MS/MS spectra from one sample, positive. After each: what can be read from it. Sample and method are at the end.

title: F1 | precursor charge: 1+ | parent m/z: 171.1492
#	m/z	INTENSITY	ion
1	89.0715	1000	C3H9N2O+ (loss of C6H10)
2	72.0450	852	C3H6NO+ (loss of C6H13N)
3	171.1493	812	C9H19N2O+ precursor
4	83.0861	220	C6H11+ (loss of C3H8N2O)
5	55.0550	90	C4H7+
-> C9H19N2O+; most likely C9H18N2O as [M+H]+. No structure assigned. Estimated probability 0.91. Observed at 1.4 min.
Candidates for C9H18N2O [M+H]+, with the chance of each: 3-Cyclohexyl-1,1-dimethylurea, CN(C)C(=O)NC1CCCCC1: 0.28; something else: 0.72

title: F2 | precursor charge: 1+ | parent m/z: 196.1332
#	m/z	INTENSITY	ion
1	196.1331	1000	C11H18NO2+ precursor
2	178.1223	362	C11H16NO+ (loss of H2O)
3	134.0963	333	C9H12N+ (loss of C2H6O2)
4	120.0809	252	C8H10N+ (loss of C3H8O2)
5	151.0992	232	C9H13NO+•
6	181.0593	226
7	133.0888	184
8	188.9248	146
9	167.9828	103
10	142.9816	102
-> Composition C11H18NO2+; not identified further. Estimated probability 1.00. Observed at 1.4 min.

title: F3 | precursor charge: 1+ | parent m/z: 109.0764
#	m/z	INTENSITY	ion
1	109.0764	1000	C6H9N2+ precursor
2	67.0548	117	C5H7+ (loss of CH2N2)
3	68.0502	106	C4H6N+ (loss of C2H3N)
4	81.0705	97
5	67.9355	45
6	81.0339	39
7	79.0548	34
-> Composition C6H9N2+; not identified further. Estimated probability 1.00. Observed at 1.9 min.

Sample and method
Organism or sample type: Synechococcus elongatus
Acquired on: Q Exactive HF
Preparation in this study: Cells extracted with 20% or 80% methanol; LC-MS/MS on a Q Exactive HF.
This injection: strain: PCC 7942; extract: 80% methanol; genotype: wild type
Title: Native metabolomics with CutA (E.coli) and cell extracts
